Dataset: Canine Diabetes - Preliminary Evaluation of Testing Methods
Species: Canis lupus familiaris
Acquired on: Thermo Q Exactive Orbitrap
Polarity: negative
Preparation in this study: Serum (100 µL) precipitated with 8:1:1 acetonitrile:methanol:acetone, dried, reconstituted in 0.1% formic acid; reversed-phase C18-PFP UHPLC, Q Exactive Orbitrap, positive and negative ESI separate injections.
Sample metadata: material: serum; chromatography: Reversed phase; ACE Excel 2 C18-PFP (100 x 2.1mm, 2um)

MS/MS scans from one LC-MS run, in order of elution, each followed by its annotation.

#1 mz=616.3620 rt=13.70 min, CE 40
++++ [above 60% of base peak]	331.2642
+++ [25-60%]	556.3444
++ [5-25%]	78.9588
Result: Lipid: LPC 22:4 (C30H54NO7P, [M+HCOO]-).
Fragment ions: 78.9588: O3P-; 331.2642: C22H35O2-

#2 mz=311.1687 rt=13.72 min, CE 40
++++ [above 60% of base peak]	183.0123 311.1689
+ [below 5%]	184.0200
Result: Likely formula C17H28O3S ([M-H]-, ion C17H27O3S-). Class: Benzene and substituted derivatives.
Structure candidates for C17H28O3S [M-H]-, most likely first: 4-undecan-3-ylbenzenesulfonic acid, CCCCCCCCC(CC)c1ccc(S(=O)(=O)O)cc1 13%; 4-undecan-6-ylbenzenesulfonic acid, CCCCCC(CCCCC)c1ccc(S(=O)(=O)O)cc1 11%; C11-LAS, CCCCCCC(CCCC)c1ccc(S(=O)(=O)O)cc1 7%; 4-undecan-2-ylbenzenesulfonic acid, CCCCCCCCCC(C)c1ccc(S(=O)(=O)O)cc1 7%; something else 62%
Fragment ions: 183.0123: C8H7O3S-; 311.1689: C17H27O3S- (precursor)

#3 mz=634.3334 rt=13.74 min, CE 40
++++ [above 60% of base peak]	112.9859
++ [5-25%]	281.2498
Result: Ion formula C28H54NNaO11P-; adduct and structure open. This ion alone may not settle the call.
Fragment ions: 112.9859: C2H2NaO4-; 281.2498: C18H33O2-

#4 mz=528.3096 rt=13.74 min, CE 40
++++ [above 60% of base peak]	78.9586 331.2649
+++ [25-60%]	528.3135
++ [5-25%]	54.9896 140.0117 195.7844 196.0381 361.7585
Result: Fragments are those of a lysophosphatidylethanolamine. Mass fits LPE 22:4, C27H48NO7P, as [M-H]-. Double-bond position and branching are not determined.
Fragment ions: 78.9586: O3P-; 140.0117: C2H7NO4P-; 196.0381: C5H11NO5P-; 331.2649: C22H35O2-; 528.3135: C27H47NO7P- (precursor)

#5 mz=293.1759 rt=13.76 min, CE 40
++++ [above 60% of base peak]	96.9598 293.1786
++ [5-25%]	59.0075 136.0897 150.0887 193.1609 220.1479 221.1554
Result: No annotation.

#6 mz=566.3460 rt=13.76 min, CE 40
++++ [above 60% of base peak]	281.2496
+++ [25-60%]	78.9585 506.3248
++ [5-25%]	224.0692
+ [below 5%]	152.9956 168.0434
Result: lysophosphatidylcholine; LPC 18:1; C26H52NO7P; [M+HCOO]-.
Fragment ions: 78.9585: O3P-; 152.9956: C3H6O5P-; 168.0434: C4H11NO4P-; 224.0692: C7H15NO5P-; 281.2496: C18H33O2-; 506.3248: C25H49NO7P- (loss of C2H4O2)

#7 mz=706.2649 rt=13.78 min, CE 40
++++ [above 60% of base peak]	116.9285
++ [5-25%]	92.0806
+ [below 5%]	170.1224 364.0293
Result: No annotation.

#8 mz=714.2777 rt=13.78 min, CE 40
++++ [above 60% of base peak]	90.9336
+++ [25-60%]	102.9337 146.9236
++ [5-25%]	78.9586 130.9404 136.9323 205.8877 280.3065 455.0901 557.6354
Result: Unassigned.

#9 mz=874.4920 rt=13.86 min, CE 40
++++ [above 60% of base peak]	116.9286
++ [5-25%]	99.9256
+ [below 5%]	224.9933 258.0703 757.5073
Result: No confident match or formula.

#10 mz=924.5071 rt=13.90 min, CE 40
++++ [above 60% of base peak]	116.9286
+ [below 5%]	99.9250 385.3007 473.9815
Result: Unknown.

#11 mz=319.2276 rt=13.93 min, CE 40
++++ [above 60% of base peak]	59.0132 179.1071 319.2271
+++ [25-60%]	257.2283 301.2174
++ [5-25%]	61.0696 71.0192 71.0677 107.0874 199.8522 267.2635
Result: Likely formula C20H32O3 ([M-H]-, ion C20H31O3-).
Fragment ions: 59.0132: C2H3O2-; 107.0874: C8H11-; 179.1071: C11H15O2-; 257.2283: C19H29- (loss of CH2O3); 301.2174: C20H29O2- (loss of H2O); 319.2271: C20H31O3- (precursor)

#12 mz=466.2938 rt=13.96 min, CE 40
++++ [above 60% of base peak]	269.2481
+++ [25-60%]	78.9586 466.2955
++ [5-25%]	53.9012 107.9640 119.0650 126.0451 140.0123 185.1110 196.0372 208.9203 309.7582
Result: Lipid: LPE 17:0 (C22H46NO7P, [M-H]-).
Fragment ions: 78.9586: O3P-; 140.0123: C2H7NO4P-; 269.2481: C17H33O2-; 466.2955: C22H45NO7P- (precursor)

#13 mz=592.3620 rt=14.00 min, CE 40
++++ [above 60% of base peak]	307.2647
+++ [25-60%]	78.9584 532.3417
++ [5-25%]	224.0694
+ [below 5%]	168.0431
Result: lysophosphatidylcholine; LPC 20:2; C28H54NO7P; [M+HCOO]-. The chain is known only by its carbons and double bonds.
Fragment ions: 78.9584: O3P-; 224.0694: C7H15NO5P-; 307.2647: C20H35O2-; 532.3417: C27H51NO7P- (loss of C2H4O2)

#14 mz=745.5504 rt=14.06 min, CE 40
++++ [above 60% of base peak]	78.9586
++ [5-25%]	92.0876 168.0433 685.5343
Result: Likely formula C39H77N2O6P ([M+HCOO]-, ion C40H78N2O8P-). Class: Sphingolipids.
Fragment ions: 78.9586: O3P-; 168.0433: C4H11NO4P-

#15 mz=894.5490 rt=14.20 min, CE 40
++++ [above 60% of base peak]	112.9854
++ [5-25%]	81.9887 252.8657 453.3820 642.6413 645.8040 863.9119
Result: Unknown.

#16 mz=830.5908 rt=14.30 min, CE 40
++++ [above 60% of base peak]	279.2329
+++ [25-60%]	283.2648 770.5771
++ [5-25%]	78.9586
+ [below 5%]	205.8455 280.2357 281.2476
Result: Likely formula C44H84NO8P ([M+HCOO]-, ion C45H85NO10P-). Class: Glycerophospholipids.
Fragment ions: 78.9586: O3P-; 279.2329: C18H31O2-; 283.2648: C18H35O2-

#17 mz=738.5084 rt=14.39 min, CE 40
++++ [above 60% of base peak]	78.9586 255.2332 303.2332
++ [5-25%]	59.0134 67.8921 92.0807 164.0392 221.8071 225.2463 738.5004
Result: Lipid PE 36:4 (C41H74NO8P, [M-H]-); chains and positions are not fixed.
Fragment ions: 59.0134: C2H3O2-; 78.9586: O3P-; 255.2332: C16H31O2-; 303.2332: C20H31O2-; 738.5004: C41H73NO8P- (precursor)

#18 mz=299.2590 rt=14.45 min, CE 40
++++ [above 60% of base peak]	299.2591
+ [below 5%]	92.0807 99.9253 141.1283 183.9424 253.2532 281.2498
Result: Ion formula C18H35O3-; adduct and structure open. Class: Fatty Acyls.
Fragment ions: 141.1283: C9H17O-; 253.2532: C17H33O- (loss of CH2O2); 281.2498: C18H33O2- (loss of H2O); 299.2591: C18H35O3- (precursor)

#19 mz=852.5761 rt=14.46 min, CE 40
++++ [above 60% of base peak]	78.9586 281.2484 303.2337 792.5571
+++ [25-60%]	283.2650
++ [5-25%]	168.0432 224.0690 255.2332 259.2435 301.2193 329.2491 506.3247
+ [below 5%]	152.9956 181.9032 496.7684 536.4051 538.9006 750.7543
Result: Level 3: PC 18:1_20:4 | C46H82NO8P | [M+HCOO]-.
Fragment ions: 78.9586: O3P-; 152.9956: C3H6O5P-; 168.0432: C4H11NO4P-; 224.0690: C7H15NO5P-; 255.2332: C16H31O2-; 259.2435: C19H31-; 281.2484: C18H33O2-; 283.2650: C18H35O2-; 303.2337: C20H31O2-; 329.2491: C22H33O2-; 506.3247: C25H49NO7P-; 792.5571: C45H79NO8P- (loss of C2H4O2)

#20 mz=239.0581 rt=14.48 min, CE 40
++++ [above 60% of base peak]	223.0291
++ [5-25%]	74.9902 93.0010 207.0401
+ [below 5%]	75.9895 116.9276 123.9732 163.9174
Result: No confident match or formula.
